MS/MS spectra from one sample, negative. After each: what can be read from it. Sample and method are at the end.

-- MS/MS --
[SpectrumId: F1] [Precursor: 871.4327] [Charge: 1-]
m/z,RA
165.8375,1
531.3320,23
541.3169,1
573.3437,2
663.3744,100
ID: The ion is C43H67O18-. Estimated probability 0.97.
Fragment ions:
- 663.3744: C36H55O11-
- 531.3320: C31H47O7-

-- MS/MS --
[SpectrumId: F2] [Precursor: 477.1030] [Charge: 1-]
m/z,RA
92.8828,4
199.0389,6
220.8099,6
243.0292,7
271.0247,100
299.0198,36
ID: [M-H]- of C22H22O12: Rhamnetin 3-galactoside, COc1cc(O)c2c(=O)c(OC3OC(CO)C(O)C(O)C3O)c(-c3ccc(O)c(O)c3)oc2c1, or an isomer much like it. Estimated probability 1.00.
Fragment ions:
- 243.0292: C13H7O5-

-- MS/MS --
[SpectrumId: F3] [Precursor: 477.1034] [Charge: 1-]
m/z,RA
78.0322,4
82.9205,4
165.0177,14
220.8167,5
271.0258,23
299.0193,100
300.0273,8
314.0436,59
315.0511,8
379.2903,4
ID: [M-H]- of C22H22O12: Rhamnetin 3-galactoside, COc1cc(O)c2c(=O)c(OC3OC(CO)C(O)C(O)C3O)c(-c3ccc(O)c(O)c3)oc2c1, or an isomer much like it. Estimated probability 1.00.
Candidates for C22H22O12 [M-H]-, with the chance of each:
- Rhamnetin 3-galactoside, COc1cc(O)c2c(=O)c(OC3OC(CO)C(O)C(O)C3O)c(-c3ccc(O)c(O)c3)oc2c1: 0.48
- Azaleatin 3-O-glucoside, COc1cc(O)cc2oc(-c3ccc(O)c(O)c3)c(OC3OC(CO)C(O)C(O)C3O)c(=O)c12: 0.03
- none of these: 0.49
Fragment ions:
- 315.0511: C16H11O7-
- 314.0436: C16H10O7-•

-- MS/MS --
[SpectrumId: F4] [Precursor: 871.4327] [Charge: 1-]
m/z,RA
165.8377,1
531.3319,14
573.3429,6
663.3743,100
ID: The ion is C43H67O18-. Estimated probability 0.97.
Fragment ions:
- 663.3743: C36H55O11-
- 573.3429: C33H49O8-
- 531.3319: C31H47O7-

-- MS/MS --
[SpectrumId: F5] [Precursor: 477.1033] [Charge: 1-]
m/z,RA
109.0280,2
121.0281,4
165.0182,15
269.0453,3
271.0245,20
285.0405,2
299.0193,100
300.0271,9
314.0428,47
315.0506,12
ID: [M-H]- of C22H22O12: Rhamnetin 3-galactoside, COc1cc(O)c2c(=O)c(OC3OC(CO)C(O)C(O)C3O)c(-c3ccc(O)c(O)c3)oc2c1, or an isomer much like it. Likely class: Flavonoids. Estimated probability 1.00.
Candidates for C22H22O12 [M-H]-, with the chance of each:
- Rhamnetin 3-galactoside, COc1cc(O)c2c(=O)c(OC3OC(CO)C(O)C(O)C3O)c(-c3ccc(O)c(O)c3)oc2c1: 0.48
- Azaleatin 3-O-glucoside, COc1cc(O)cc2oc(-c3ccc(O)c(O)c3)c(OC3OC(CO)C(O)C(O)C3O)c(=O)c12: 0.03
- none of these: 0.49
Fragment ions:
- 315.0506: C16H11O7-
- 314.0428: C16H10O7-•

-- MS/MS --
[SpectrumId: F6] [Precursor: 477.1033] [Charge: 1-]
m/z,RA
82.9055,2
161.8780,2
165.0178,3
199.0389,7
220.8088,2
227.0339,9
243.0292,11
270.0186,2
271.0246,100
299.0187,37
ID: [M-H]- of C22H22O12: Rhamnetin 3-galactoside, COc1cc(O)c2c(=O)c(OC3OC(CO)C(O)C(O)C3O)c(-c3ccc(O)c(O)c3)oc2c1, or an isomer much like it. Estimated probability 1.00.
Fragment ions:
- 243.0292: C13H7O5-

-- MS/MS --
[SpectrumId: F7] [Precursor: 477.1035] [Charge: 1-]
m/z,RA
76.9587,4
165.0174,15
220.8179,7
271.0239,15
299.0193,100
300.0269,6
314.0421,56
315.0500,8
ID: [M-H]- of C22H22O12: Rhamnetin 3-galactoside, COc1cc(O)c2c(=O)c(OC3OC(CO)C(O)C(O)C3O)c(-c3ccc(O)c(O)c3)oc2c1, or an isomer much like it. Likely class: Flavonoids. Estimated probability 1.00.
Candidates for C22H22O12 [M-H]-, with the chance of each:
- Rhamnetin 3-galactoside, COc1cc(O)c2c(=O)c(OC3OC(CO)C(O)C(O)C3O)c(-c3ccc(O)c(O)c3)oc2c1: 0.48
- Azaleatin 3-O-glucoside, COc1cc(O)cc2oc(-c3ccc(O)c(O)c3)c(OC3OC(CO)C(O)C(O)C3O)c(=O)c12: 0.03
- none of these: 0.49

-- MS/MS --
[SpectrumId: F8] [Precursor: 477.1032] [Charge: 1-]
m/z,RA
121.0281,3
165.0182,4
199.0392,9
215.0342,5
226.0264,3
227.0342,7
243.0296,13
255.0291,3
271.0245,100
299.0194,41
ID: [M-H]- of C22H22O12: Rhamnetin 3-galactoside, COc1cc(O)c2c(=O)c(OC3OC(CO)C(O)C(O)C3O)c(-c3ccc(O)c(O)c3)oc2c1, or an isomer much like it. Likely class: Flavonoids. Estimated probability 0.98.
Fragment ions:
- 243.0296: C13H7O5-
- 227.0342: C13H7O4-
- 215.0342: C12H7O4-
- 199.0392: C12H7O3-

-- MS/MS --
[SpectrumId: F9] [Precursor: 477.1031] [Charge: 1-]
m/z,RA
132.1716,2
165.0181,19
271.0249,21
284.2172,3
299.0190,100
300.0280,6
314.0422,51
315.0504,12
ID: [M-H]- of C22H22O12: Rhamnetin 3-galactoside, COc1cc(O)c2c(=O)c(OC3OC(CO)C(O)C(O)C3O)c(-c3ccc(O)c(O)c3)oc2c1, or an isomer much like it. Estimated probability 1.00.
Candidates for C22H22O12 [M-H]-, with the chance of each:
- Rhamnetin 3-galactoside, COc1cc(O)c2c(=O)c(OC3OC(CO)C(O)C(O)C3O)c(-c3ccc(O)c(O)c3)oc2c1: 0.48
- Azaleatin 3-O-glucoside, COc1cc(O)cc2oc(-c3ccc(O)c(O)c3)c(OC3OC(CO)C(O)C(O)C3O)c(=O)c12: 0.03
- none of these: 0.49
Fragment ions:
- 315.0504: C16H11O7-
- 314.0422: C16H10O7-•

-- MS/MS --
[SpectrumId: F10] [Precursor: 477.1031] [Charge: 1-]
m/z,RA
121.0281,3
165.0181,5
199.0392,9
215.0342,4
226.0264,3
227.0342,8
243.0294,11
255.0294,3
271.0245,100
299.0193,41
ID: [M-H]- of C22H22O12: Rhamnetin 3-galactoside, COc1cc(O)c2c(=O)c(OC3OC(CO)C(O)C(O)C3O)c(-c3ccc(O)c(O)c3)oc2c1, or an isomer much like it. Likely class: Flavonoids. Estimated probability 0.98.
Fragment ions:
- 243.0294: C13H7O5-
- 227.0342: C13H7O4-
- 199.0392: C12H7O3-

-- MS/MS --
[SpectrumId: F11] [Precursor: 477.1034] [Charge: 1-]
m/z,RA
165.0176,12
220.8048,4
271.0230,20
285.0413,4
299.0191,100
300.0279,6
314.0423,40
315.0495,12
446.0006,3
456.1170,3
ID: [M-H]- of C22H22O12: Rhamnetin 3-galactoside, COc1cc(O)c2c(=O)c(OC3OC(CO)C(O)C(O)C3O)c(-c3ccc(O)c(O)c3)oc2c1, or an isomer much like it. Likely class: Flavonoids. Estimated probability 1.00.
Candidates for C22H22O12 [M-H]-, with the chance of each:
- Rhamnetin 3-galactoside, COc1cc(O)c2c(=O)c(OC3OC(CO)C(O)C(O)C3O)c(-c3ccc(O)c(O)c3)oc2c1: 0.48
- Azaleatin 3-O-glucoside, COc1cc(O)cc2oc(-c3ccc(O)c(O)c3)c(OC3OC(CO)C(O)C(O)C3O)c(=O)c12: 0.03
- none of these: 0.49
Fragment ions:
- 314.0423: C16H10O7-•
- 285.0413: C15H9O6-

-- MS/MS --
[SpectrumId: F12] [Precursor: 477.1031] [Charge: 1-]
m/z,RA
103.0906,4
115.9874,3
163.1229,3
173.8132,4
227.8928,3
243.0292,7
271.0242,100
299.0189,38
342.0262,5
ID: [M-H]- of C22H22O12: Rhamnetin 3-galactoside, COc1cc(O)c2c(=O)c(OC3OC(CO)C(O)C(O)C3O)c(-c3ccc(O)c(O)c3)oc2c1, or an isomer much like it. Estimated probability 0.99.
Fragment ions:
- 243.0292: C13H7O5-

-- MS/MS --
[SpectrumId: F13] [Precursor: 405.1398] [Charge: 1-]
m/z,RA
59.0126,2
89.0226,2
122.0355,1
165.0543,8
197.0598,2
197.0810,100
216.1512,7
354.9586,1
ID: Ion C17H25O11-, likely [M+HCOO]- of C16H24O9; structure open. Estimated probability 0.99.
Candidates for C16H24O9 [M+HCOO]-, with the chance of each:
- COc1cc(OC2OC(CO)C(O)C(O)C2O)ccc1CC(O)CO: 0.40
- none of these: 0.60
Fragment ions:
- 197.0810: C10H13O4-

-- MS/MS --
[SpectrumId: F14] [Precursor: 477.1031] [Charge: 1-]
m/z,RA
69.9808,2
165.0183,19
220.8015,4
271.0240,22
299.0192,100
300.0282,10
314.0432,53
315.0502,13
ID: [M-H]- of C22H22O12: Rhamnetin 3-galactoside, COc1cc(O)c2c(=O)c(OC3OC(CO)C(O)C(O)C3O)c(-c3ccc(O)c(O)c3)oc2c1, or an isomer much like it. Estimated probability 1.00.
Candidates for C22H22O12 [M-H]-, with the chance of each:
- Rhamnetin 3-galactoside, COc1cc(O)c2c(=O)c(OC3OC(CO)C(O)C(O)C3O)c(-c3ccc(O)c(O)c3)oc2c1: 0.48
- Azaleatin 3-O-glucoside, COc1cc(O)cc2oc(-c3ccc(O)c(O)c3)c(OC3OC(CO)C(O)C(O)C3O)c(=O)c12: 0.03
- none of these: 0.49
Fragment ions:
- 315.0502: C16H11O7-
- 314.0432: C16H10O7-•

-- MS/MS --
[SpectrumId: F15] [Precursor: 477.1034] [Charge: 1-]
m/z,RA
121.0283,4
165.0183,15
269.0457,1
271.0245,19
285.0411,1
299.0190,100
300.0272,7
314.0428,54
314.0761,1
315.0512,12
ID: [M-H]- of C22H22O12: Rhamnetin 3-galactoside, COc1cc(O)c2c(=O)c(OC3OC(CO)C(O)C(O)C3O)c(-c3ccc(O)c(O)c3)oc2c1, or an isomer much like it. Estimated probability 1.00.
Candidates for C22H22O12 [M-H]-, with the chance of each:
- Rhamnetin 3-galactoside, COc1cc(O)c2c(=O)c(OC3OC(CO)C(O)C(O)C3O)c(-c3ccc(O)c(O)c3)oc2c1: 0.48
- Azaleatin 3-O-glucoside, COc1cc(O)cc2oc(-c3ccc(O)c(O)c3)c(OC3OC(CO)C(O)C(O)C3O)c(=O)c12: 0.03
- none of these: 0.49
Fragment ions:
- 315.0512: C16H11O7-
- 314.0428: C16H10O7-•

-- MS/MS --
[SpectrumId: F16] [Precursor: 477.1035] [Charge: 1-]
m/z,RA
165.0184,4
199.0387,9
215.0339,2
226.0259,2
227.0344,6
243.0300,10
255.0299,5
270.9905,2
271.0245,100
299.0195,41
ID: [M-H]- of C22H22O12: Rhamnetin 3-galactoside, COc1cc(O)c2c(=O)c(OC3OC(CO)C(O)C(O)C3O)c(-c3ccc(O)c(O)c3)oc2c1, or an isomer much like it. Estimated probability 0.99.
Fragment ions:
- 243.0300: C13H7O5-
- 227.0344: C13H7O4-
- 165.0184: C8H5O4-

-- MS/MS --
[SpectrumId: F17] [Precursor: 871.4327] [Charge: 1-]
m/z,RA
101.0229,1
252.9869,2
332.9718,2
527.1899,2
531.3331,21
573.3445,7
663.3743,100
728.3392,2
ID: The ion is C43H67O18-. Estimated probability 0.97.
Fragment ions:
- 663.3743: C36H55O11-
- 573.3445: C33H49O8-
- 531.3331: C31H47O7-

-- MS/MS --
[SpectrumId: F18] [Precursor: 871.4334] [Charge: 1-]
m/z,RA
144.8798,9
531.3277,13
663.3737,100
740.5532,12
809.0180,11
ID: The ion is C43H67O18-. Estimated probability 0.95.
Fragment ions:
- 663.3737: C36H55O11-

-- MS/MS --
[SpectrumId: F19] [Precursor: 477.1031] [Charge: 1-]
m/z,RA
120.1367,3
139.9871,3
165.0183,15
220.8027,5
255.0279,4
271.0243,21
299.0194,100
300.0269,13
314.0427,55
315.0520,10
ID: [M-H]- of C22H22O12: Rhamnetin 3-galactoside, COc1cc(O)c2c(=O)c(OC3OC(CO)C(O)C(O)C3O)c(-c3ccc(O)c(O)c3)oc2c1, or an isomer much like it. Likely class: Flavonoids. Estimated probability 1.00.
Candidates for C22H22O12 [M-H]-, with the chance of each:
- Rhamnetin 3-galactoside, COc1cc(O)c2c(=O)c(OC3OC(CO)C(O)C(O)C3O)c(-c3ccc(O)c(O)c3)oc2c1: 0.48
- Azaleatin 3-O-glucoside, COc1cc(O)cc2oc(-c3ccc(O)c(O)c3)c(OC3OC(CO)C(O)C(O)C3O)c(=O)c12: 0.03
- none of these: 0.49
Fragment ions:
- 314.0427: C16H10O7-•
- 300.0269: C15H8O7-•

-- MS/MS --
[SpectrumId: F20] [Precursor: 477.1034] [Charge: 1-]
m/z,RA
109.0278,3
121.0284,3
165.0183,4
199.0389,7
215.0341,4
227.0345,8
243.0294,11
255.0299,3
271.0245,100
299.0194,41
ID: [M-H]- of C22H22O12: Rhamnetin 3-galactoside, COc1cc(O)c2c(=O)c(OC3OC(CO)C(O)C(O)C3O)c(-c3ccc(O)c(O)c3)oc2c1, or an isomer much like it. Estimated probability 0.98.
Fragment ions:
- 243.0294: C13H7O5-
- 227.0345: C13H7O4-
- 215.0341: C12H7O4-

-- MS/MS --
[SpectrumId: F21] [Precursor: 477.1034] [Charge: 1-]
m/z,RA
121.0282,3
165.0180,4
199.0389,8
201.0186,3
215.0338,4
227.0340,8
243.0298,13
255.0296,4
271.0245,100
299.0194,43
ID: [M-H]- of C22H22O12: Rhamnetin 3-galactoside, COc1cc(O)c2c(=O)c(OC3OC(CO)C(O)C(O)C3O)c(-c3ccc(O)c(O)c3)oc2c1, or an isomer much like it. Estimated probability 0.99.
Fragment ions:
- 243.0298: C13H7O5-

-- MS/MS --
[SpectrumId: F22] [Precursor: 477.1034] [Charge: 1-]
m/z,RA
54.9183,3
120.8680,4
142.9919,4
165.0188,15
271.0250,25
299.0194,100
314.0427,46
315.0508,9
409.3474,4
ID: [M-H]- of C22H22O12: Rhamnetin 3-galactoside, COc1cc(O)c2c(=O)c(OC3OC(CO)C(O)C(O)C3O)c(-c3ccc(O)c(O)c3)oc2c1, or an isomer much like it. Estimated probability 1.00.
Candidates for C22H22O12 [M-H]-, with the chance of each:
- Rhamnetin 3-galactoside, COc1cc(O)c2c(=O)c(OC3OC(CO)C(O)C(O)C3O)c(-c3ccc(O)c(O)c3)oc2c1: 0.48
- Azaleatin 3-O-glucoside, COc1cc(O)cc2oc(-c3ccc(O)c(O)c3)c(OC3OC(CO)C(O)C(O)C3O)c(=O)c12: 0.03
- none of these: 0.49
Fragment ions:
- 315.0508: C16H11O7-
- 314.0427: C16H10O7-•
- 165.0188: C8H5O4-

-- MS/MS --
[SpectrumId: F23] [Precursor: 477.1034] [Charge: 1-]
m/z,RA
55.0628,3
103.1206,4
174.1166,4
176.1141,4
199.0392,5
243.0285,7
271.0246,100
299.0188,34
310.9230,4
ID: [M-H]- of C22H22O12: Rhamnetin 3-galactoside, COc1cc(O)c2c(=O)c(OC3OC(CO)C(O)C(O)C3O)c(-c3ccc(O)c(O)c3)oc2c1, or an isomer much like it. Likely class: Flavonoids. Estimated probability 0.99.
Fragment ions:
- 199.0392: C12H7O3-

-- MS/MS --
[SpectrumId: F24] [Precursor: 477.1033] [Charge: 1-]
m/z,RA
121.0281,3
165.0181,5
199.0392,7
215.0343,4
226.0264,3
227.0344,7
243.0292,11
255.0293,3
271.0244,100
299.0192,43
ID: [M-H]- of C22H22O12: Rhamnetin 3-galactoside, COc1cc(O)c2c(=O)c(OC3OC(CO)C(O)C(O)C3O)c(-c3ccc(O)c(O)c3)oc2c1, or an isomer much like it. Estimated probability 0.98.
Fragment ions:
- 243.0292: C13H7O5-
- 227.0344: C13H7O4-
- 215.0343: C12H7O4-
- 199.0392: C12H7O3-

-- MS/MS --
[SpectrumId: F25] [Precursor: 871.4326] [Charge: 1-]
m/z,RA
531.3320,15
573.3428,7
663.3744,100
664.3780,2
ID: The ion is C43H67O18-. Estimated probability 0.97.
Fragment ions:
- 663.3744: C36H55O11-
- 573.3428: C33H49O8-
- 531.3320: C31H47O7-

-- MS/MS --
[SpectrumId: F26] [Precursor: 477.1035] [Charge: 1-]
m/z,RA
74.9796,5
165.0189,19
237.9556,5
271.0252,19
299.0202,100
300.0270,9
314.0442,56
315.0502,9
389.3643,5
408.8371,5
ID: [M-H]- of C22H22O12: Rhamnetin 3-galactoside, COc1cc(O)c2c(=O)c(OC3OC(CO)C(O)C(O)C3O)c(-c3ccc(O)c(O)c3)oc2c1, or an isomer much like it. Likely class: Flavonoids. Estimated probability 0.99.
Candidates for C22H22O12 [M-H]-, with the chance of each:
- Rhamnetin 3-galactoside, COc1cc(O)c2c(=O)c(OC3OC(CO)C(O)C(O)C3O)c(-c3ccc(O)c(O)c3)oc2c1: 0.48
- Azaleatin 3-O-glucoside, COc1cc(O)cc2oc(-c3ccc(O)c(O)c3)c(OC3OC(CO)C(O)C(O)C3O)c(=O)c12: 0.03
- none of these: 0.49
Fragment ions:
- 165.0189: C8H5O4-

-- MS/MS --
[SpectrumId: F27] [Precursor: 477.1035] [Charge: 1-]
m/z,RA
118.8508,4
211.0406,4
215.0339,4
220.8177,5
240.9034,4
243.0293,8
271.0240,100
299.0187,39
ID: [M-H]- of C22H22O12: Rhamnetin 3-galactoside, COc1cc(O)c2c(=O)c(OC3OC(CO)C(O)C(O)C3O)c(-c3ccc(O)c(O)c3)oc2c1, or an isomer much like it. Estimated probability 0.99.
Fragment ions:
- 243.0293: C13H7O5-

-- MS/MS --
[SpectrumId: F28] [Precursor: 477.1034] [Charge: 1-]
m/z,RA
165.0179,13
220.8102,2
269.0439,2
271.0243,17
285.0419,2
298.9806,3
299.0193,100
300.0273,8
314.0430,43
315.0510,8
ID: [M-H]- of C22H22O12: Rhamnetin 3-galactoside, COc1cc(O)c2c(=O)c(OC3OC(CO)C(O)C(O)C3O)c(-c3ccc(O)c(O)c3)oc2c1, or an isomer much like it. Estimated probability 1.00.
Candidates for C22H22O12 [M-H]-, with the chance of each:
- Rhamnetin 3-galactoside, COc1cc(O)c2c(=O)c(OC3OC(CO)C(O)C(O)C3O)c(-c3ccc(O)c(O)c3)oc2c1: 0.48
- Azaleatin 3-O-glucoside, COc1cc(O)cc2oc(-c3ccc(O)c(O)c3)c(OC3OC(CO)C(O)C(O)C3O)c(=O)c12: 0.03
- none of these: 0.49
Fragment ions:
- 315.0510: C16H11O7-
- 314.0430: C16H10O7-•

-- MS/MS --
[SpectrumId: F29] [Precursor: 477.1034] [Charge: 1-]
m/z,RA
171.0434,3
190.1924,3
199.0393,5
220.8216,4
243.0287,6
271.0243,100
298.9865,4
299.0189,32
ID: [M-H]- of C22H22O12: Rhamnetin 3-galactoside, COc1cc(O)c2c(=O)c(OC3OC(CO)C(O)C(O)C3O)c(-c3ccc(O)c(O)c3)oc2c1, or an isomer much like it. Estimated probability 1.00.
Fragment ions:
- 199.0393: C12H7O3-

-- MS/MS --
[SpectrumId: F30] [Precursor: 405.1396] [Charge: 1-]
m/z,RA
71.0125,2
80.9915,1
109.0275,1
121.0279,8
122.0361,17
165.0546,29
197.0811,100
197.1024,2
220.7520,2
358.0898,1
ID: Ion C17H25O11-, likely [M+HCOO]- of C16H24O9; structure open. Estimated probability 0.99.
Candidates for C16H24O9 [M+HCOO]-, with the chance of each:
- COc1cc(OC2OC(CO)C(O)C(O)C2O)ccc1CC(O)CO: 0.40
- none of these: 0.60
Fragment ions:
- 197.0811: C10H13O4-

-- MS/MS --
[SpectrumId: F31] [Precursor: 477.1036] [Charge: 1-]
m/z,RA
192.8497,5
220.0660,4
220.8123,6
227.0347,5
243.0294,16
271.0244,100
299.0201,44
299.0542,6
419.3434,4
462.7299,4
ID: [M-H]- of C22H22O12: Rhamnetin 3-galactoside, COc1cc(O)c2c(=O)c(OC3OC(CO)C(O)C(O)C3O)c(-c3ccc(O)c(O)c3)oc2c1, or an isomer much like it. Estimated probability 0.98.
Fragment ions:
- 243.0294: C13H7O5-
- 227.0347: C13H7O4-

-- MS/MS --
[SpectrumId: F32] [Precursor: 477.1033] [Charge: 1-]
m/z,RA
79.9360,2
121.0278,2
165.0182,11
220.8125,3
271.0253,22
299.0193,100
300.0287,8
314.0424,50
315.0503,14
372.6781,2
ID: [M-H]- of C22H22O12: Rhamnetin 3-galactoside, COc1cc(O)c2c(=O)c(OC3OC(CO)C(O)C(O)C3O)c(-c3ccc(O)c(O)c3)oc2c1, or an isomer much like it. Likely class: Flavonoids. Estimated probability 1.00.
Candidates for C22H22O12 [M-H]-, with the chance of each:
- Rhamnetin 3-galactoside, COc1cc(O)c2c(=O)c(OC3OC(CO)C(O)C(O)C3O)c(-c3ccc(O)c(O)c3)oc2c1: 0.48
- Azaleatin 3-O-glucoside, COc1cc(O)cc2oc(-c3ccc(O)c(O)c3)c(OC3OC(CO)C(O)C(O)C3O)c(=O)c12: 0.03
- none of these: 0.49
Fragment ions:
- 315.0503: C16H11O7-
- 314.0424: C16H10O7-•

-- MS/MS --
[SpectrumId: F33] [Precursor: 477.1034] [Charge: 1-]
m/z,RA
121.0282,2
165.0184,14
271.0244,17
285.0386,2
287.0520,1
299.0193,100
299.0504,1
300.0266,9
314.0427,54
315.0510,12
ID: [M-H]- of C22H22O12: Rhamnetin 3-galactoside, COc1cc(O)c2c(=O)c(OC3OC(CO)C(O)C(O)C3O)c(-c3ccc(O)c(O)c3)oc2c1, or an isomer much like it. Estimated probability 1.00.
Candidates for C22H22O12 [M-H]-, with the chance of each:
- Rhamnetin 3-galactoside, COc1cc(O)c2c(=O)c(OC3OC(CO)C(O)C(O)C3O)c(-c3ccc(O)c(O)c3)oc2c1: 0.48
- Azaleatin 3-O-glucoside, COc1cc(O)cc2oc(-c3ccc(O)c(O)c3)c(OC3OC(CO)C(O)C(O)C3O)c(=O)c12: 0.03
- none of these: 0.49
Fragment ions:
- 315.0510: C16H11O7-
- 314.0427: C16H10O7-•
- 165.0184: C8H5O4-

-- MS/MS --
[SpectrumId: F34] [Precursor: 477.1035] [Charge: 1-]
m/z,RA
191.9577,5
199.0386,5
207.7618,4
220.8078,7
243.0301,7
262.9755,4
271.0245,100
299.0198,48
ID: [M-H]- of C22H22O12: Rhamnetin 3-galactoside, COc1cc(O)c2c(=O)c(OC3OC(CO)C(O)C(O)C3O)c(-c3ccc(O)c(O)c3)oc2c1, or an isomer much like it. Likely class: Flavonoids. Estimated probability 1.00.
Fragment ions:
- 243.0301: C13H7O5-

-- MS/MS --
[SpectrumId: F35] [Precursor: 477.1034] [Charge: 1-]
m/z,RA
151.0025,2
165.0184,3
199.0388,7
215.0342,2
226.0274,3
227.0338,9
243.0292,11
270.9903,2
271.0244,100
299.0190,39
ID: [M-H]- of C22H22O12: Rhamnetin 3-galactoside, COc1cc(O)c2c(=O)c(OC3OC(CO)C(O)C(O)C3O)c(-c3ccc(O)c(O)c3)oc2c1, or an isomer much like it. Estimated probability 0.99.
Fragment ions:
- 243.0292: C13H7O5-

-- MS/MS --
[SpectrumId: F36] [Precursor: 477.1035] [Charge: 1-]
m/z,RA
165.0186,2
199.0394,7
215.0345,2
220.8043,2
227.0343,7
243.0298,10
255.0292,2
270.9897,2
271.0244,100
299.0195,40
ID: [M-H]- of C22H22O12: Rhamnetin 3-galactoside, COc1cc(O)c2c(=O)c(OC3OC(CO)C(O)C(O)C3O)c(-c3ccc(O)c(O)c3)oc2c1, or an isomer much like it. Likely class: Flavonoids. Estimated probability 0.99.
Fragment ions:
- 243.0298: C13H7O5-
- 227.0343: C13H7O4-
- 199.0394: C12H7O3-

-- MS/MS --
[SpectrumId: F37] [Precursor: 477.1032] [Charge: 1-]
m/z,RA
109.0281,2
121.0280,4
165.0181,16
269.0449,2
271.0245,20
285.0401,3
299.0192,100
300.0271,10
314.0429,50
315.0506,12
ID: [M-H]- of C22H22O12: Rhamnetin 3-galactoside, COc1cc(O)c2c(=O)c(OC3OC(CO)C(O)C(O)C3O)c(-c3ccc(O)c(O)c3)oc2c1, or an isomer much like it. Estimated probability 1.00.
Candidates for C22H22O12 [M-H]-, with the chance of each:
- Rhamnetin 3-galactoside, COc1cc(O)c2c(=O)c(OC3OC(CO)C(O)C(O)C3O)c(-c3ccc(O)c(O)c3)oc2c1: 0.48
- Azaleatin 3-O-glucoside, COc1cc(O)cc2oc(-c3ccc(O)c(O)c3)c(OC3OC(CO)C(O)C(O)C3O)c(=O)c12: 0.03
- none of these: 0.49
Fragment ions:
- 315.0506: C16H11O7-
- 314.0429: C16H10O7-•

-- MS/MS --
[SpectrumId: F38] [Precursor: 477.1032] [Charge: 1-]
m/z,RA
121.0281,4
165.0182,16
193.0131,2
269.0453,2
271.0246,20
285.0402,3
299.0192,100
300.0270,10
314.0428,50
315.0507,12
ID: [M-H]- of C22H22O12: Rhamnetin 3-galactoside, COc1cc(O)c2c(=O)c(OC3OC(CO)C(O)C(O)C3O)c(-c3ccc(O)c(O)c3)oc2c1, or an isomer much like it. Estimated probability 1.00.
Candidates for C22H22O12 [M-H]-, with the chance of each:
- Rhamnetin 3-galactoside, COc1cc(O)c2c(=O)c(OC3OC(CO)C(O)C(O)C3O)c(-c3ccc(O)c(O)c3)oc2c1: 0.48
- Azaleatin 3-O-glucoside, COc1cc(O)cc2oc(-c3ccc(O)c(O)c3)c(OC3OC(CO)C(O)C(O)C3O)c(=O)c12: 0.03
- none of these: 0.49
Fragment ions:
- 315.0507: C16H11O7-
- 314.0428: C16H10O7-•
